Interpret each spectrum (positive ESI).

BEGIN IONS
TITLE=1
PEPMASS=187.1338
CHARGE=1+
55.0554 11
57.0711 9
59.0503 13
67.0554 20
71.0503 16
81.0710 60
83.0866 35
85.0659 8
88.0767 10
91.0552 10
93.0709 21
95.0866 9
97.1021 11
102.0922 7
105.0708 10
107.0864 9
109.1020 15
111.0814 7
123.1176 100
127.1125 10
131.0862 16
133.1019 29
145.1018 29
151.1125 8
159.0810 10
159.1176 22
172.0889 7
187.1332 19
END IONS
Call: Likely formula C10H18O3 ([M+H]+, ion C10H19O3+). Estimated probability 0.92. RT 10.0 min.
Peak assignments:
- 187.1332 C10H19O3+ precursor
- 151.1125 C10H15O+ loss of 2 H2O
- 127.1125 C8H15O+ loss of C2H4O2
- 123.1176 C9H15+ loss of CH2O2 + H2O
- 111.0814 C7H11O+ loss of C3H8O2
- 109.1020 C8H13+ loss of C2H6O3
- 107.0864 C8H11+ loss of C2H8O3
- 105.0708 C8H9+ loss of C2H10O3
- 97.1021 C7H13+ loss of C3H6O3
- 95.0866 C7H11+ loss of C3H8O3
- 93.0709 C7H9+ loss of C3H10O3
- 91.0552 C7H7+ loss of C3H12O3
- 85.0659 C5H9O+
- 83.0866 C6H11+
- 81.0710 C6H9+
- 71.0503 C4H7O+
- 67.0554 C5H7+
- 59.0503 C3H7O+
- 57.0711 C4H9+
- 55.0554 C4H7+

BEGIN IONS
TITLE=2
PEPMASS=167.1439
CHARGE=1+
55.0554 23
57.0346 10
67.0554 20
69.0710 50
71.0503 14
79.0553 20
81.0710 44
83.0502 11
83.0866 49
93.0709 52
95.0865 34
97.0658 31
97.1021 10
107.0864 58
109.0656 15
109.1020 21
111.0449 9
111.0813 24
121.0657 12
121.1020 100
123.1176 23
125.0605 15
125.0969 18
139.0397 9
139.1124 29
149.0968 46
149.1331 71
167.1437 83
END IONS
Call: Composition C11H19O+; not identified further. Estimated probability 1.00. RT 10.0 min.
Peak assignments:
- 167.1437 C11H19O+ precursor
- 149.1331 C11H17+ loss of H2O
- 139.1124 C9H15O+ loss of C2H4
- 125.0969 C8H13O+ loss of C3H6
- 123.1176 C9H15+ loss of C2H4O
- 111.0813 C7H11O+ loss of C4H8
- 109.1020 C8H13+ loss of C3H6O
- 109.0656 C7H9O+ loss of C4H10
- 107.0864 C8H11+ loss of C3H8O
- 97.1021 C7H13+ loss of C4H6O
- 97.0658 C6H9O+ loss of C5H10
- 95.0865 C7H11+ loss of C4H8O
- 93.0709 C7H9+ loss of C4H10O
- 83.0866 C6H11+ loss of C5H8O
- 83.0502 C5H7O+ loss of C6H12
- 81.0710 C6H9+ loss of C5H10O
- 79.0553 C6H7+ loss of C5H12O
- 71.0503 C4H7O+ loss of C7H12
- 69.0710 C5H9+ loss of C6H10O
- 67.0554 C5H7+
- 57.0346 C3H5O+
- 55.0554 C4H7+

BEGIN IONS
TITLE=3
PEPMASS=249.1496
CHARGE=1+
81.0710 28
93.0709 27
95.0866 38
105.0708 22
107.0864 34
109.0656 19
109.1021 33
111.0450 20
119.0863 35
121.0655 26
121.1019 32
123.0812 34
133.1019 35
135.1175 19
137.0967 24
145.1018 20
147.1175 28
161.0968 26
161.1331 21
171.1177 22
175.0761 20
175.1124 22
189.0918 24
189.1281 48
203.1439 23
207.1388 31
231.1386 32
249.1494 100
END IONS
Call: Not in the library, but it fragments like Walleminone (C=C1CC(O)C(O)C(C)C(=O)CC2C1CC2(C)C) offset by -4.0313 = -H4. Formula C15H20O3, [M+H]+. Treat the relationship as a lead only. RT 10.0 min.
Peak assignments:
- 249.1494 C15H21O3+ precursor
- 231.1386 C15H19O2+ loss of H2O
- 175.1124 C12H15O+ loss of C3H6O2
- 175.0761 C11H11O2+ loss of C4H10O
- 171.1177 C13H15+ loss of C2H6O3
- 161.1331 C12H17+ loss of C3H4O3
- 161.0968 C11H13O+ loss of C4H8O2
- 147.1175 C11H15+
- 145.1018 C11H13+
- 137.0967 C9H13O+
- 135.1175 C10H15+
- 121.0655 C8H9O+
- 119.0863 C9H11+
- 109.1021 C8H13+
- 109.0656 C7H9O+
- 107.0864 C8H11+
- 105.0708 C8H9+
- 95.0866 C7H11+
- 93.0709 C7H9+
- 81.0710 C6H9+

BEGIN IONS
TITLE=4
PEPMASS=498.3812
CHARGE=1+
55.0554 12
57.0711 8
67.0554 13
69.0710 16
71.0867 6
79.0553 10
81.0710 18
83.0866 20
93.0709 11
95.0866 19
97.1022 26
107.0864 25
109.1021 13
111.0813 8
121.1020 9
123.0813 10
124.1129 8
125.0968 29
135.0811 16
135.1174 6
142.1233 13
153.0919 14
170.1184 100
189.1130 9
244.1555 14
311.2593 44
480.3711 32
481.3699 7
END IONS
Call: Likely formula C28H51NO6 ([M+H]+, ion C28H52NO6+). Class: Glycerolipids. Estimated probability 0.99. RT 9.9 min.
Peak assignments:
- 480.3711 C28H50NO5+ loss of H2O
- 311.2593 C19H35O3+
- 244.1555 C12H22NO4+
- 189.1130 C9H17O4+
- 170.1184 C9H16NO2+
- 153.0919 C9H13O2+
- 142.1233 C8H16NO+
- 135.1174 C10H15+
- 125.0968 C8H13O+
- 124.1129 C8H14N+
- 111.0813 C7H11O+
- 109.1021 C8H13+
- 107.0864 C8H11+
- 97.1022 C7H13+
- 95.0866 C7H11+
- 93.0709 C7H9+
- 83.0866 C6H11+
- 81.0710 C6H9+
- 79.0553 C6H7+
- 71.0867 C5H11+
- 69.0710 C5H9+
- 67.0554 C5H7+
- 57.0711 C4H9+
- 55.0554 C4H7+
Candidates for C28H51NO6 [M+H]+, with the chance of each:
- CCCCCCC=CCCCCCCCC(=O)OC(CO)COC(=O)CCCCCCCC(N)=O (in silico), p=0.09
- CCCCCCC=CCCCCCCCC(=O)OCC(O)COC(=O)CCCCCCCC(N)=O (in silico), p=0.04
- something else, p=0.87

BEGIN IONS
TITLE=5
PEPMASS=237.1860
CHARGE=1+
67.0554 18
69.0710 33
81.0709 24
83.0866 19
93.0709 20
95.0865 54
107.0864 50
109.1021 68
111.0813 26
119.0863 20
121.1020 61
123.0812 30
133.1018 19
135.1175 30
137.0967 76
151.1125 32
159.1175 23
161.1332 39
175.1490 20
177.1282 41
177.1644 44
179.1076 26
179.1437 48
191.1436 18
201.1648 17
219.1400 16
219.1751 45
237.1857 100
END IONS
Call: Composition C15H25O2+; not identified further. Estimated probability 1.00. RT 10.0 min.
Peak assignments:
- 237.1857 C15H25O2+ precursor
- 219.1751 C15H23O+ loss of H2O
- 201.1648 C15H21+ loss of 2 H2O
- 191.1436 C13H19O+ loss of C2H6O
- 179.1437 C12H19O+ loss of C3H6O
- 179.1076 C11H15O2+ loss of C4H10
- 177.1644 C13H21+ loss of C2H4O2
- 177.1282 C12H17O+ loss of C3H8O
- 175.1490 C13H19+ loss of C2H6O2
- 161.1332 C12H17+ loss of C3H8O2
- 159.1175 C12H15+ loss of C3H10O2
- 151.1125 C10H15O+ loss of C5H10O
- 137.0967 C9H13O+
- 135.1175 C10H15+
- 119.0863 C9H11+
- 111.0813 C7H11O+
- 109.1021 C8H13+
- 107.0864 C8H11+
- 95.0865 C7H11+
- 93.0709 C7H9+
- 83.0866 C6H11+
- 81.0709 C6H9+
- 69.0710 C5H9+
- 67.0554 C5H7+

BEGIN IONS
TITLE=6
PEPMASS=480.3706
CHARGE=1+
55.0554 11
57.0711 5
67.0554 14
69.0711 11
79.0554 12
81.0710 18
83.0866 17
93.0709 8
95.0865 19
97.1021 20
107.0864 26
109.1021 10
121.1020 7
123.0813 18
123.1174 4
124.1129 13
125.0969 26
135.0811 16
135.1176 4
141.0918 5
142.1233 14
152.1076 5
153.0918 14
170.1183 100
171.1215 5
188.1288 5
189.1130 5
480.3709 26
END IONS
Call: Composition C28H50NO5+; not identified further. Estimated probability 0.93. Possibly an in-source product of scan 4. RT 9.9 min.
Peak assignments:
- 480.3709 C28H50NO5+ precursor
- 189.1130 C9H17O4+
- 188.1288 C9H18NO3+
- 170.1183 C9H16NO2+
- 153.0918 C9H13O2+
- 152.1076 C9H14NO+
- 142.1233 C8H16NO+
- 141.0918 C8H13O2+
- 135.1176 C10H15+
- 125.0969 C8H13O+
- 124.1129 C8H14N+
- 123.1174 C9H15+
- 109.1021 C8H13+
- 107.0864 C8H11+
- 97.1021 C7H13+
- 95.0865 C7H11+
- 93.0709 C7H9+
- 83.0866 C6H11+
- 81.0710 C6H9+
- 79.0554 C6H7+
- 69.0711 C5H9+
- 67.0554 C5H7+
- 57.0711 C4H9+
- 55.0554 C4H7+

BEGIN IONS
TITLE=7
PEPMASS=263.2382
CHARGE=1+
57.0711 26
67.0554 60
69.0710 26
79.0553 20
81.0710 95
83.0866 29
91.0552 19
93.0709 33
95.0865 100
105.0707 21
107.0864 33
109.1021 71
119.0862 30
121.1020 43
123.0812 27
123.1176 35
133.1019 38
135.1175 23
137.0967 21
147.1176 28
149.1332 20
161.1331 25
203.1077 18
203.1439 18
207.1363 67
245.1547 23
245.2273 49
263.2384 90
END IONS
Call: Composition C18H31O+; not identified further. Estimated probability 0.99. RT 10.0 min.
Peak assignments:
- 263.2384 C18H31O+ precursor
- 245.2273 C18H29+ loss of H2O
- 161.1331 C12H17+
- 149.1332 C11H17+
- 147.1176 C11H15+
- 137.0967 C9H13O+
- 135.1175 C10H15+
- 123.1176 C9H15+
- 119.0862 C9H11+
- 109.1021 C8H13+
- 107.0864 C8H11+
- 105.0707 C8H9+
- 95.0865 C7H11+
- 93.0709 C7H9+
- 91.0552 C7H7+
- 83.0866 C6H11+
- 81.0710 C6H9+
- 79.0553 C6H7+
- 69.0710 C5H9+
- 67.0554 C5H7+
- 57.0711 C4H9+

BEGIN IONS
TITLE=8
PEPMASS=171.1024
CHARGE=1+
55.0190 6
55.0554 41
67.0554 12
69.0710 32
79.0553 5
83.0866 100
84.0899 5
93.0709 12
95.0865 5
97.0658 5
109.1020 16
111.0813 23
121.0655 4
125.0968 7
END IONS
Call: Composition C9H15O3+; not identified further. Estimated probability 1.00. RT 10.0 min.
Peak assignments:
- 125.0968 C8H13O+ loss of CH2O2
- 121.0655 C8H9O+ loss of CH6O2
- 111.0813 C7H11O+ loss of C2H4O2
- 109.1020 C8H13+ loss of CH2O3
- 97.0658 C6H9O+ loss of C3H6O2
- 95.0865 C7H11+ loss of C2H4O3
- 93.0709 C7H9+ loss of C2H6O3
- 83.0866 C6H11+ loss of C3H4O3
- 79.0553 C6H7+ loss of C3H8O3
- 69.0710 C5H9+
- 67.0554 C5H7+
- 55.0554 C4H7+
- 55.0190 C3H3O+

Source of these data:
Source given for the study: environmental samples
Run details: extract: PPL solid-phase extraction; method: laboratory 12; material: algae extract 45% in marine DOM
Title: DOM LC-MS/MS Interlab Comparison 2020 COMPILED Dataset
